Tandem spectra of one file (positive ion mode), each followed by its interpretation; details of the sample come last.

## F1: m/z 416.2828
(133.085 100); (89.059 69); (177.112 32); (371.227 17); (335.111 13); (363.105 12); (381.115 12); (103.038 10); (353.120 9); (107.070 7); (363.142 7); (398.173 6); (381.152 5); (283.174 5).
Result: Likely formula C18H38O9 ([M+NH4]+, ion C18H42NO9+). Likely class: Organooxygen compounds. Estimated probability 0.94. Observed at 4.0 min.

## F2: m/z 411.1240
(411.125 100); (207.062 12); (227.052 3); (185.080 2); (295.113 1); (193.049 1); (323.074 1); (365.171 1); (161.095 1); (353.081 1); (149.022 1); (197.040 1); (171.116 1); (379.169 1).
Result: Likely formula C17H24O10 ([M+Na]+, ion C17H24NaO10+). Estimated probability 0.95. Observed at 9.2 min.

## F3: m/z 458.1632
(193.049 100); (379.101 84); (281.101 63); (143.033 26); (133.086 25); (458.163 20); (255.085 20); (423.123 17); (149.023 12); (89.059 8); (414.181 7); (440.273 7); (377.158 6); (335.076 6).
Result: Likely formula C20H24O11 ([M+NH4]+, ion C20H28NO11+). Estimated probability 0.97. Observed at 9.3 min.

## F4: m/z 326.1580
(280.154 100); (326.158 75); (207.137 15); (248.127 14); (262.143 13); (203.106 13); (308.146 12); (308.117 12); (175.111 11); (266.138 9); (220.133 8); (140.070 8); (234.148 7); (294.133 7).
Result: Likely formula C16H23NO6 ([M+H]+, ion C16H24NO6+). Likely class: Carboxylic acids and derivatives. Estimated probability 0.96. Observed at 5.1 min.
Candidates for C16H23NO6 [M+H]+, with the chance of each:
COC(=O)CC1C(C(C)=CC=CC(C)C(=O)O)CNC1C(=O)O (in silico) (0.09)
CC(=CC=CC(C)(C)C(=O)O)C1CNC(C(=O)O)C1CC(=O)O (0.06)
COC(=O)C(C)C=CC=C(C)C1CNC(C(=O)O)C1CC(=O)O (in silico) (0.03)
something else (0.82)

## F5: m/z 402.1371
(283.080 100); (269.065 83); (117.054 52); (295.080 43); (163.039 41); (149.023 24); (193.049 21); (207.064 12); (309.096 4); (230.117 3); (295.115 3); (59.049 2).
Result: Likely formula C17H20O10 ([M+NH4]+, ion C17H24NO10+). Estimated probability 0.99. Observed at 9.6 min.

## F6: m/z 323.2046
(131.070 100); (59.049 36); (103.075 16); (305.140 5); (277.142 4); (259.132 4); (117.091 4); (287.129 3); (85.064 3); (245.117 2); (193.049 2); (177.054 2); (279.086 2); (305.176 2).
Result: Likely formula C15H30O7 ([M+H]+, ion C15H31O7+). Estimated probability 0.94. Observed at 8.1 min.
Candidates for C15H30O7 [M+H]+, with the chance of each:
CC(O)COC(C)COC(C)COC(C)COC(C)C(=O)O (in silico) (0.16)
CC(O)COC(C)COC(C)COC(C)COCCC(=O)O (0.03)
something else (0.81)

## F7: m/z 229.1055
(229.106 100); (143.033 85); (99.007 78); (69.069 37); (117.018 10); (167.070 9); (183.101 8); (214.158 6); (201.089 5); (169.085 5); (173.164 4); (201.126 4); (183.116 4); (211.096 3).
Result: Composition C11H17O5+; not identified further. Estimated probability 0.96. Observed at 5.3 min.

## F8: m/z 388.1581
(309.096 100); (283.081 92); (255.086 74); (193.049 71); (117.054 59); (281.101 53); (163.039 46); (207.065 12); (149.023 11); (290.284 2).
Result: Likely formula C17H22O9 ([M+NH4]+, ion C17H26NO9+). Estimated probability 0.98. Observed at 9.4 min.

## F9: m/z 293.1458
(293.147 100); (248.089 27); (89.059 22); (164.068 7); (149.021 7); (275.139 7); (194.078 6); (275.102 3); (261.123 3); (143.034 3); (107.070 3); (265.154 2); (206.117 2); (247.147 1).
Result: Composition C13H22N2NaO4+; not identified further. This ion alone may not settle the call. Estimated probability 0.93. Observed at 2.9 min.

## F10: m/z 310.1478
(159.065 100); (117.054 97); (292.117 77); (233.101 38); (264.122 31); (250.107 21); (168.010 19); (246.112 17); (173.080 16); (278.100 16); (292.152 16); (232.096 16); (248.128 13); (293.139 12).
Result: Likely formula C12H20O8 ([M+NH4]+, ion C12H24NO8+). Likely class: Glycerolipids. Estimated probability 0.96. Observed at 5.7 min.
Candidates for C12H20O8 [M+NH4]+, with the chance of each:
[3-(2,3-diacetyloxypropoxy)-2-hydroxypropyl] acetate, CC(=O)OCC(O)COCC(COC(C)=O)OC(C)=O (0.15)
CC(=O)OCC(COCC(CO)OC(C)=O)OC(C)=O (0.09)
something else (0.76)

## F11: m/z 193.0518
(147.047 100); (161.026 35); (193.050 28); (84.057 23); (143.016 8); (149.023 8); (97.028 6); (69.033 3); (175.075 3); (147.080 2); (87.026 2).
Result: Likely formula C7H12O4S ([M+H]+, ion C7H13O4S+). Estimated probability 0.92. Observed at 1.1 min.

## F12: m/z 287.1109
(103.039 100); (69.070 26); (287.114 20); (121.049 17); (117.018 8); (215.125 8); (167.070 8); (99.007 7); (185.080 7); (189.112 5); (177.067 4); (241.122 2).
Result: Level 4: C13H18O7 | [M+H]+. Observed at 6.3 min.

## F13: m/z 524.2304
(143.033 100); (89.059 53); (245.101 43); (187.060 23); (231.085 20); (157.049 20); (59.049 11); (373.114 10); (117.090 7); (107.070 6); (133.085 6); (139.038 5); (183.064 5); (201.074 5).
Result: Likely formula C22H34O13 ([M+NH4]+, ion C22H38NO13+). Likely class: Carboxylic acids and derivatives. This ion alone may not settle the call. Estimated probability 0.91. Observed at 8.4 min.

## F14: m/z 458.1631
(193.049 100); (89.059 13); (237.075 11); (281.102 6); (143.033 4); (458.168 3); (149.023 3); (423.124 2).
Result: Likely formula C20H24O11 ([M+NH4]+, ion C20H28NO11+). Estimated probability 0.87. Observed at 8.8 min.

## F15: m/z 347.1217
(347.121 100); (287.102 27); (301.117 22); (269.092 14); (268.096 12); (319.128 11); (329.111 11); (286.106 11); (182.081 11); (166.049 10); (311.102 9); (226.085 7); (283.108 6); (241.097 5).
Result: Likely formula C17H18N2O6 ([M+H]+, ion C17H19N2O6+). Estimated probability 0.80. Observed at 5.1 min.

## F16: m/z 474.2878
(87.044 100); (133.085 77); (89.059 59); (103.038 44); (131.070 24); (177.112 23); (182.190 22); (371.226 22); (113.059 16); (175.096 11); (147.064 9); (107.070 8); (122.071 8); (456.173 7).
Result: Composition C20H44NO11+; not identified further. Estimated probability 0.99. Observed at 4.9 min.

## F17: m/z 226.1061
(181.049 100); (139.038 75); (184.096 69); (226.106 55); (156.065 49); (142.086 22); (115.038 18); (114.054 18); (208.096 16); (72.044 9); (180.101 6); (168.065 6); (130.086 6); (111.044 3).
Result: Likely formula C11H15NO4 ([M+H]+, ion C11H16NO4+). Estimated probability 0.77. Observed at 3.4 min.

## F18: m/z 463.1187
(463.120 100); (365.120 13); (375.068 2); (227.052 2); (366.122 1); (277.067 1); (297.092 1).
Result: Likely formula C20H24O11 ([M+Na]+, ion C20H24NaO11+). Estimated probability 0.96. Observed at 8.8 min.
Candidates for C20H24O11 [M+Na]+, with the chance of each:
O=C(O)C=CC(=O)OCCOCCOC(=O)c1ccccc1C(=O)OCCOCCO (in silico) (0.13)
something else (0.87)

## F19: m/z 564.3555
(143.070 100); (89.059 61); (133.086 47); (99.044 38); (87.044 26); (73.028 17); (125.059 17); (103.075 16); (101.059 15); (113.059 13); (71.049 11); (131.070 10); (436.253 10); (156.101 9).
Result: Likely formula C24H50O13 ([M+NH4]+, ion C24H54NO13+). Likely class: Organooxygen compounds. Estimated probability 0.94. Observed at 9.0 min.
Candidates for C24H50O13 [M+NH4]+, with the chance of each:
dodecaethylene glycol, OCCOCCOCCOCCOCCOCCOCCOCCOCCOCCOCCOCCO (0.20)
something else (0.80)

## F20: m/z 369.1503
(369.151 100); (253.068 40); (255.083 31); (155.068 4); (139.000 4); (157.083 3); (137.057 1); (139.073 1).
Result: Likely formula C16H26O8 ([M+Na]+, ion C16H26NaO8+). Estimated probability 0.99. Observed at 8.2 min.

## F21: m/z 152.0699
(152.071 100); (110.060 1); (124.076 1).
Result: Composition C8H10NO2+; not identified further. Estimated probability 1.00. Observed at 1.8 min.
Candidates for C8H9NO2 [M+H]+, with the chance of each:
Acetaminophen, CC(=O)Nc1ccc(O)cc1 (0.14)
something else (0.86)

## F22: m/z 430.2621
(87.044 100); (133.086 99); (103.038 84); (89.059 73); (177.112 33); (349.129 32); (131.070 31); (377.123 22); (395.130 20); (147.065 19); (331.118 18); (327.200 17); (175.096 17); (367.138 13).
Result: Likely formula C18H36O10 ([M+NH4]+, ion C18H40NO10+). Estimated probability 0.94. Observed at 4.3 min.

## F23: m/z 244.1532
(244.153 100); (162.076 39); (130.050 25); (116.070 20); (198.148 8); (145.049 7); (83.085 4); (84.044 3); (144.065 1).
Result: Composition C12H22NO4+; not identified further. Likely class: Carboxylic acids and derivatives. Estimated probability 1.00. Observed at 2.9 min.

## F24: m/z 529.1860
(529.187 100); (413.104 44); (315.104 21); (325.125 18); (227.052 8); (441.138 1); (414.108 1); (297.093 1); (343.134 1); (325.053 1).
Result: Likely formula C22H34O13 ([M+Na]+, ion C22H34NaO13+). Likely class: Carboxylic acids and derivatives. Estimated probability 0.97. Observed at 8.4 min.

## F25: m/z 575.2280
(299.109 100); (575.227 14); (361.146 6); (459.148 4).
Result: Composition C24H40NaO14+; not identified further. Estimated probability 0.92. Observed at 9.6 min.

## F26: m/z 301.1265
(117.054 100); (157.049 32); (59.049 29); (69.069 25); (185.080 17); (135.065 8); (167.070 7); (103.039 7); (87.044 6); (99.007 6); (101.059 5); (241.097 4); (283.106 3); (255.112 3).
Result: Composition C14H21O7+; not identified further. Estimated probability 0.93. Observed at 8.3 min.

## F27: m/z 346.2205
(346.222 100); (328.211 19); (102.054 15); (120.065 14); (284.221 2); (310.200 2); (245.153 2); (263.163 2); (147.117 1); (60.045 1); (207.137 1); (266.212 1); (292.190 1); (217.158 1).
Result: Likely formula C17H31NO6 ([M+H]+, ion C17H32NO6+). Estimated probability 0.79. Observed at 4.9 min.

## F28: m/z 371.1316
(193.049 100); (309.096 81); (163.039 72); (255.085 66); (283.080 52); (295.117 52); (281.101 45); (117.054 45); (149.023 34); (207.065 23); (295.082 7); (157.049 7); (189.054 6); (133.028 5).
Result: Likely formula C17H22O9 ([M+H]+, ion C17H23O9+). Likely class: Benzene and substituted derivatives. Estimated probability 0.92. Observed at 9.3 min.

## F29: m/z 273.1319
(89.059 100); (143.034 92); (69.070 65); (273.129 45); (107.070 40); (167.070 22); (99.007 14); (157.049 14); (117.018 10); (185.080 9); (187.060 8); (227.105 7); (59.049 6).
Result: Best ion formula, uncertain: C13H21O6+. Estimated probability 0.53. Observed at 5.9 min.

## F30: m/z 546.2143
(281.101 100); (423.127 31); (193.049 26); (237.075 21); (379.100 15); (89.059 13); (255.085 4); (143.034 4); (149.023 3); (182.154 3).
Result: Likely formula C24H32O13 ([M+NH4]+, ion C24H36NO13+). Estimated probability 0.93. Observed at 9.5 min.

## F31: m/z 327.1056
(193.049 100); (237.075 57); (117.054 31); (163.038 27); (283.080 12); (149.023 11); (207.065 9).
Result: Likely formula C15H18O8 ([M+H]+, ion C15H19O8+). Likely class: Benzene and substituted derivatives. Estimated probability 0.87. Observed at 8.8 min.

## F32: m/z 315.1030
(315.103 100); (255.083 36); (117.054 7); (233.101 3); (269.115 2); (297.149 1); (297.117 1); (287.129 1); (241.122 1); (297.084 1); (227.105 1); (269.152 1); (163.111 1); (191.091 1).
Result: Likely formula C12H20O8 ([M+Na]+, ion C12H20NaO8+). Likely class: Glycerolipids. Estimated probability 0.98. Observed at 5.4 min.
Candidates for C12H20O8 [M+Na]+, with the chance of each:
[3-(2,3-diacetyloxypropoxy)-2-hydroxypropyl] acetate, CC(=O)OCC(O)COCC(COC(C)=O)OC(C)=O (0.33)
CC(=O)OCC(COCC(CO)OC(C)=O)OC(C)=O (0.16)
[2-(2,3-diacetyloxypropoxy)-3-hydroxypropyl] acetate, CC(=O)OCC(CO)OCC(COC(C)=O)OC(C)=O (0.09)
[3-acetyloxy-2-(2-acetyloxy-1-methoxyethoxy)propyl] acetate, COC(COC(C)=O)OC(COC(C)=O)COC(C)=O (0.03)
something else (0.39)

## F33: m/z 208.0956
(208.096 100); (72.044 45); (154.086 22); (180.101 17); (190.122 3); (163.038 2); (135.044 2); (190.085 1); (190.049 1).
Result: Composition C11H14NO3+; not identified further. Estimated probability 1.00. Observed at 3.0 min.

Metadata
Source given for the study: environmental samples
Acquired on: LTQ Orbitrap Elite
Extract: solid phase extraction, PPL 200 mg
Material: bulk seawater dissolved organic matter
Data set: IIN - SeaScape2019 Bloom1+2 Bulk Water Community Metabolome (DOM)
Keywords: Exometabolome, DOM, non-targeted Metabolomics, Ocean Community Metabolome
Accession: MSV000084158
